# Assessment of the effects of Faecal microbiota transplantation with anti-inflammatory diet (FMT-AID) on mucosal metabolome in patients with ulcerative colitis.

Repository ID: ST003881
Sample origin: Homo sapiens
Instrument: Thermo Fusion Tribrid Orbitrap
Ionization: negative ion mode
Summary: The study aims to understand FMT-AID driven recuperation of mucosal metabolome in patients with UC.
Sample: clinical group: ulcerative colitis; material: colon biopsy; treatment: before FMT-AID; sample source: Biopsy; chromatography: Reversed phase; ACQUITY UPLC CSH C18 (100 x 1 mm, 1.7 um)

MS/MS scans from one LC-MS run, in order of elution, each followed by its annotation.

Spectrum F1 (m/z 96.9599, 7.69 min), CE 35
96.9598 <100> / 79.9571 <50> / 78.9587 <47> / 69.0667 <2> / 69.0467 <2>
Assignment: Unknown.

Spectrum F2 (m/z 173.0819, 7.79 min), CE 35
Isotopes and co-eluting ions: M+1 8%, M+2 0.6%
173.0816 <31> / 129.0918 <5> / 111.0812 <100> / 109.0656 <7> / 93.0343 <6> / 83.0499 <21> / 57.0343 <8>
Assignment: [M-H]-, C8H14O4, O=C(O)CCCCCCC(=O)O, Suberic acid [level 2]. Belongs to Lipids and lipid-like molecules > Fatty Acyls.
Peak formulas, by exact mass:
  m/z 173.0816 C8H13O4- (precursor)
  m/z 129.0918 C7H13O2- (CO2 lost)
  m/z 111.0812 C7H11O- (CH2O3 lost)
  m/z 109.0656 C7H9O- (CH2O2 + H2O lost)
  m/z 83.0499 C5H7O- (C3H6O3 lost)
  m/z 57.0343 C3H5O-

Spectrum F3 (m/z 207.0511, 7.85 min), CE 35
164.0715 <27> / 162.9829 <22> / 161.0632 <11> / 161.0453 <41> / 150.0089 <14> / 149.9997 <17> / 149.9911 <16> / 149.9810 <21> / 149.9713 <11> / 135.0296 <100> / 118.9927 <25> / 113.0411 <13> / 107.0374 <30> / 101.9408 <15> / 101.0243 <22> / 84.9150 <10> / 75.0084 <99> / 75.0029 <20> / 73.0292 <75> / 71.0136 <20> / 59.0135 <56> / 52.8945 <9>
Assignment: Composition C7H11O7-; not identified further.
Peak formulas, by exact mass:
  m/z 161.0453 C6H9O5- (CH2O2 lost)
  m/z 135.0296 C4H7O5- (C3H4O2 lost)
  m/z 101.0243 C4H5O3-
  m/z 75.0084 C2H3O3-
  m/z 73.0292 C3H5O2-
  m/z 71.0136 C3H3O2-
  m/z 59.0135 C2H3O2-

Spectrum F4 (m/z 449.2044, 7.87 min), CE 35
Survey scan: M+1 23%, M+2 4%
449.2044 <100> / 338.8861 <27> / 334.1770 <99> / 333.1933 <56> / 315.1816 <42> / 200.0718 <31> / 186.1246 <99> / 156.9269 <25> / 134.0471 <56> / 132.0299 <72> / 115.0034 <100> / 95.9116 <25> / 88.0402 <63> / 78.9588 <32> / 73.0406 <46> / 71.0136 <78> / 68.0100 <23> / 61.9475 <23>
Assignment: Ion C21H29N4O7-, likely [M-H]- of C21H30N4O7; structure open. Class: Polypeptides.
Peak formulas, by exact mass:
  m/z 449.2044 C21H29N4O7- (precursor)
  m/z 334.1770 C17H24N3O4-
  m/z 333.1933 C17H25N4O3-
  m/z 315.1816 C17H23N4O2-
  m/z 200.0718 C12H10NO2-
  m/z 186.1246 C8H16N3O2-
  m/z 132.0299 C4H6NO4-
  m/z 115.0034 C4H3O4-
  m/z 88.0402 C3H6NO2-
  m/z 73.0406 C2H5N2O-
  m/z 71.0136 C3H3O2-

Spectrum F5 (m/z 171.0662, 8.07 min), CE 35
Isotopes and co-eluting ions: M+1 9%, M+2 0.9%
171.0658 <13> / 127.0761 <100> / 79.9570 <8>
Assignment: Ion C8H11O4-, likely [M-H]- of C8H12O4; structure open.
Peak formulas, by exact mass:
  m/z 171.0658 C8H11O4- (precursor)
  m/z 127.0761 C7H11O2- (CO2 lost)
Ranked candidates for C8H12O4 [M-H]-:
  1,4-Cyclohexanedicarboxylic acid, O=C(O)C1CCC(C(=O)O)CC1 0.23
  1,2-Cyclohexanedicarboxylic acid, O=C(O)C1CCCCC1C(=O)O 0.07
  1,3-Cyclohexanedicarboxylic acid, O=C(O)C1CCCC(C(=O)O)C1 0.06
  cyclohexane-1,1-dicarboxylic acid, O=C(O)C1(C(=O)O)CCCCC1 0.03
  something else 0.61

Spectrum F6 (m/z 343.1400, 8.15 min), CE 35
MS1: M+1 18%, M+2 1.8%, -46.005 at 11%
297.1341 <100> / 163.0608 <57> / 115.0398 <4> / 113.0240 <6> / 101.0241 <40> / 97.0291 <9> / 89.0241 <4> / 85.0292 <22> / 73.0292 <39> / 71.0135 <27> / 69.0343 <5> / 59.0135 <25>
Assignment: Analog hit: 2-Phenylethyl D-rutinoside | CC1OC(OCC2OC(OCCc3ccccc3)C(O)C(O)C2O)C(O)C(O)C1O | [M+HCOO]- | delta -132.0423 | -C5H8O4. (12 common, 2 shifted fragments) Ion C16H23O8-, neutral C15H22O6. Treat the relationship as a lead only.
Peak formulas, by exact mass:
  m/z 297.1341 C15H21O6- (CH2O2 lost)
  m/z 163.0608 C6H11O5-
  m/z 115.0398 C5H7O3-
  m/z 113.0240 C5H5O3-
  m/z 101.0241 C4H5O3-
  m/z 89.0241 C3H5O3-
  m/z 85.0292 C4H5O2-
  m/z 73.0292 C3H5O2-
  m/z 71.0135 C3H3O2-
  m/z 69.0343 C4H5O-
  m/z 59.0135 C2H3O2-

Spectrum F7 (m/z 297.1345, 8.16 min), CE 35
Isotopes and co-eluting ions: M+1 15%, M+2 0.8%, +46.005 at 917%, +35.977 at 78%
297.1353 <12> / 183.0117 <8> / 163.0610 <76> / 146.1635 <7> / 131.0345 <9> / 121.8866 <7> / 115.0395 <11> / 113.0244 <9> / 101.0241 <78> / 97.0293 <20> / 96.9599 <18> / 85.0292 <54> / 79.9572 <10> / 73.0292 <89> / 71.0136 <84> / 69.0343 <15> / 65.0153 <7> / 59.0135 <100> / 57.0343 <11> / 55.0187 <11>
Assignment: Composition C15H21O6-; not identified further.
Peak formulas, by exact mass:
  m/z 297.1353 C15H21O6- (precursor)
  m/z 163.0610 C6H11O5-
  m/z 131.0345 C5H7O4-
  m/z 115.0395 C5H7O3-
  m/z 113.0244 C5H5O3-
  m/z 101.0241 C4H5O3-
  m/z 97.0293 C5H5O2-
  m/z 85.0292 C4H5O2-
  m/z 73.0292 C3H5O2-
  m/z 71.0136 C3H3O2-
  m/z 69.0343 C4H5O-
  m/z 59.0135 C2H3O2-
  m/z 57.0343 C3H5O-
  m/z 55.0187 C3H3O-

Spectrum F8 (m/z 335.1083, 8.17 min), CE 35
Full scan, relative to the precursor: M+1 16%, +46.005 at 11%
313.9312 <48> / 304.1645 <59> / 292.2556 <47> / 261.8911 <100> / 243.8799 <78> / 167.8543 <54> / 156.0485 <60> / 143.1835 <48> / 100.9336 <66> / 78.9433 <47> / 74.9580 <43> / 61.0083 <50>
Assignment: Unknown.

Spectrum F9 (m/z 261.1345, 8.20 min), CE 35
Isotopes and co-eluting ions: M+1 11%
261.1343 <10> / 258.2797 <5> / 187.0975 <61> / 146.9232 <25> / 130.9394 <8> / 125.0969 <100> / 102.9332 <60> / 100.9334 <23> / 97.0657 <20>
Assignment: Composition C12H21O6-; not identified further. Class: Hydroxy acids and derivatives.
Peak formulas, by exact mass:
  m/z 261.1343 C12H21O6- (precursor)
  m/z 187.0975 C9H15O4- (C3H6O2 lost)
  m/z 125.0969 C8H13O-
  m/z 97.0657 C6H9O-

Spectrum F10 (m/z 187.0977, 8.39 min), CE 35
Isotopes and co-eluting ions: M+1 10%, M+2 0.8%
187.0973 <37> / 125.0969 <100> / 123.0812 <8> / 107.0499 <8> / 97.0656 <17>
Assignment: Azelaic acid, C9H16O4, [M-H]-, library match (level 2). SMILES O=C(O)CCCCCCCC(=O)O In shorthand, FA 9:1;O2. (Lipids and lipid-like molecules > Fatty Acyls).
Peak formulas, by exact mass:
  m/z 187.0973 C9H15O4- (precursor)
  m/z 125.0969 C8H13O- (CH2O3 lost)
  m/z 123.0812 C8H11O- (CH2O2 + H2O lost)
  m/z 97.0656 C6H9O- (C3H6O3 lost)

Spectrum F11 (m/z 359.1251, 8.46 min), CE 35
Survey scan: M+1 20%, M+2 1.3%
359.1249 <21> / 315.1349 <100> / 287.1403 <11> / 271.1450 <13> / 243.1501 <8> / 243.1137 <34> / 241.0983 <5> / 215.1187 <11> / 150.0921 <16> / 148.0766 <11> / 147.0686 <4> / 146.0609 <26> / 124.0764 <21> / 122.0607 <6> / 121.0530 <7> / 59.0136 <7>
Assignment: Ion C18H19N2O6-, likely [M-H]- of C18H20N2O6; structure open. Class: Tetrapyrroles and derivatives.
Peak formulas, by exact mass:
  m/z 359.1249 C18H19N2O6- (precursor)
  m/z 315.1349 C17H19N2O4- (CO2 lost)
  m/z 287.1403 C16H19N2O3- (C2O3 lost)
  m/z 271.1450 C16H19N2O2- (C2O4 lost)
  m/z 243.1501 C15H19N2O-
  m/z 243.1137 C14H15N2O2-
  m/z 241.0983 C14H13N2O2-
  m/z 215.1187 C13H15N2O-
  m/z 150.0921 C9H12NO-
  m/z 148.0766 C9H10NO-
  m/z 146.0609 C9H8NO-
  m/z 124.0764 C7H10NO-
  m/z 122.0607 C7H8NO-
  m/z 59.0136 C2H3O2-
Ranked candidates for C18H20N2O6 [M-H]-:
  CC1=C(CCC(=O)O)C(=Cc2[nH]c(C=O)c(C)c2CCC(=O)O)NC1=O (in silico) 0.12
  something else 0.88

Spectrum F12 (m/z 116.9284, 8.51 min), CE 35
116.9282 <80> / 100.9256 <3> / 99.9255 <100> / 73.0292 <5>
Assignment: No annotation.

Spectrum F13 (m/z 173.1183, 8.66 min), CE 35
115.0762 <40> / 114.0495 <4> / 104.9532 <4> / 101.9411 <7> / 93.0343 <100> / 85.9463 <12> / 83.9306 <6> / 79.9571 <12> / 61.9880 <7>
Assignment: Composition C9H17O3-; not identified further.
Peak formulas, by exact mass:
  m/z 115.0762 C6H11O2- (C3H6O lost)
  m/z 93.0343 C6H5O- (C3H12O2 lost)

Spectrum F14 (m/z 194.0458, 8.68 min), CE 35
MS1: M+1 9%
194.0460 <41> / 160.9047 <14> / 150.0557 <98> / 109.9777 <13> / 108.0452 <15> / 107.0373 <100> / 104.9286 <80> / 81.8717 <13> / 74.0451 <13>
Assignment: Best structure, with high confidence: N-Acetyl Mesalazine, CC(=O)Nc1ccc(O)c(C(=O)O)c1 (C9H9NO4, [M-H]-). Class: Benzene and substituted derivatives.
Peak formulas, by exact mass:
  m/z 194.0460 C9H8NO4- (precursor)
  m/z 150.0557 C8H8NO2- (CO2 lost)
  m/z 108.0452 C6H6NO- (C3H2O3 lost)
  m/z 107.0373 C6H5NO-•
Ranked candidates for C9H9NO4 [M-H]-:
  N-Acetyl Mesalazine, CC(=O)Nc1ccc(O)c(C(=O)O)c1 0.92
  something else 0.08

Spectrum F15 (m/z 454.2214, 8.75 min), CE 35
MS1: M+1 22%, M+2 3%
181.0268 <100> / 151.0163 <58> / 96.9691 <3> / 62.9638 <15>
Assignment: Level 4: C19H37NO9P-.
Peak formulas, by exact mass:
  m/z 181.0268 C5H10O5P-
  m/z 151.0163 C4H8O4P-

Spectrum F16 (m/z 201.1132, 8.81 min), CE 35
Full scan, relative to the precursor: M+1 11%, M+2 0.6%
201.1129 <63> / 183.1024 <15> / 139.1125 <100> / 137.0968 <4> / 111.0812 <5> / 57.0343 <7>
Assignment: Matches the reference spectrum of Sebacic acid. Formula C10H18O4, ion [M-H]-, structure O=C(O)CCCCCCCCC(=O)O. In shorthand, FA 10:1;O2. Compound class: Fatty Acyls.
Peak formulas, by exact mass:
  m/z 201.1129 C10H17O4- (precursor)
  m/z 183.1024 C10H15O3- (H2O lost)
  m/z 139.1125 C9H15O- (CH2O3 lost)
  m/z 137.0968 C9H13O- (CH2O2 + H2O lost)
  m/z 111.0812 C7H11O- (C3H6O3 lost)
  m/z 57.0343 C3H5O-

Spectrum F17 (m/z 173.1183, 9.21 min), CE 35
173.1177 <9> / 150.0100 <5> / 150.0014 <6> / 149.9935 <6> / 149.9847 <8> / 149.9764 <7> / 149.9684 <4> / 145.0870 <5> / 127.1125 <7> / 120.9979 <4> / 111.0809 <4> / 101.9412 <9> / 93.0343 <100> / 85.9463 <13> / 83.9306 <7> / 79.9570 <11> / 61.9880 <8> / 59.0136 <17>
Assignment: Composition C9H17O3-; not identified further.
Peak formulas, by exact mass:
  m/z 173.1177 C9H17O3- (precursor)
  m/z 145.0870 C7H13O3- (C2H4 lost)
  m/z 127.1125 C8H15O- (CH2O2 lost)
  m/z 111.0809 C7H11O- (C2H6O2 lost)
  m/z 93.0343 C6H5O- (C3H12O2 lost)
  m/z 59.0136 C2H3O2-

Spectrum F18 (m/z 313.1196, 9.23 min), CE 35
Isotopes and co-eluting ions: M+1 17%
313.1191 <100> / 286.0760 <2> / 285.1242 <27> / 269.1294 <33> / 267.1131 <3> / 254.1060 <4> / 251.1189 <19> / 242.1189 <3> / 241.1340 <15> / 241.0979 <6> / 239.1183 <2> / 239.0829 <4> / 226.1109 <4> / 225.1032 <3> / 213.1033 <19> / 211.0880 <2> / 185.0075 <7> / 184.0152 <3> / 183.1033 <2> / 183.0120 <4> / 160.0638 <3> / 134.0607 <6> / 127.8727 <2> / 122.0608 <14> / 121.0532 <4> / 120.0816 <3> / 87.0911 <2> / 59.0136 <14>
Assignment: Composition C17H17N2O4-; not identified further.
Peak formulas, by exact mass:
  m/z 313.1191 C17H17N2O4- (precursor)
  m/z 285.1242 C16H17N2O3- (CO lost)
  m/z 269.1294 C16H17N2O2- (CO2 lost)
  m/z 267.1131 C16H15N2O2- (CH2O2 lost)
  m/z 254.1060 C15H14N2O2-•
  m/z 251.1189 C16H15N2O- (CH2O3 lost)
  m/z 242.1189 C15H16NO2- (C2HNO2 lost)
  m/z 241.1340 C15H17N2O- (C2O3 lost)
  m/z 241.0979 C14H13N2O2- (C3H4O2 lost)
  m/z 239.1183 C15H15N2O- (C2H2O3 lost)
  m/z 239.0829 C14H11N2O2- (C3H6O2 lost)
  m/z 226.1109 C14H14N2O-•
  m/z 225.1032 C14H13N2O- (C3H4O3 lost)
  m/z 213.1033 C13H13N2O-
  m/z 211.0880 C13H11N2O-
  m/z 160.0638 C9H8N2O-•
  m/z 134.0607 C8H8NO-
  m/z 122.0608 C7H8NO-
  m/z 121.0532 C7H7NO-•
  m/z 120.0816 C8H10N-
  m/z 59.0136 C2H3O2-

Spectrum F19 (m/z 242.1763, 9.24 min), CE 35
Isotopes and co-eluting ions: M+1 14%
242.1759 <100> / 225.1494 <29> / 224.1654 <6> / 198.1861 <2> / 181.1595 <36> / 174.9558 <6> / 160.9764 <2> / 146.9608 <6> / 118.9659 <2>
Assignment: Composition C13H24NO3-; not identified further. Class: Fatty Acyls.
Peak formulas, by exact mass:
  m/z 242.1759 C13H24NO3- (precursor)
  m/z 225.1494 C13H21O3- (NH3 lost)
  m/z 224.1654 C13H22NO2- (H2O lost)
  m/z 198.1861 C12H24NO- (CO2 lost)
  m/z 181.1595 C12H21O- (CH3NO2 lost)

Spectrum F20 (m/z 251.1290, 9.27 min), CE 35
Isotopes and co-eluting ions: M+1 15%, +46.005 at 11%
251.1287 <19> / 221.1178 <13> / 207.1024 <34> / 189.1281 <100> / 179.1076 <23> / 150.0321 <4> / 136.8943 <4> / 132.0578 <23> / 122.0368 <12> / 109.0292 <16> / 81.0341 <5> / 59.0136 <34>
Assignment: Composition C14H19O4-; not identified further.
Peak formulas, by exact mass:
  m/z 251.1287 C14H19O4- (precursor)
  m/z 221.1178 C13H17O3- (CH2O lost)
  m/z 207.1024 C12H15O3- (C2H4O lost)
  m/z 189.1281 C13H17O- (CH2O3 lost)
  m/z 179.1076 C11H15O2- (C3H4O2 lost)
  m/z 132.0578 C9H8O-•
  m/z 122.0368 C7H6O2-•
  m/z 109.0292 C6H5O2-
  m/z 81.0341 C5H5O-
  m/z 59.0136 C2H3O2-
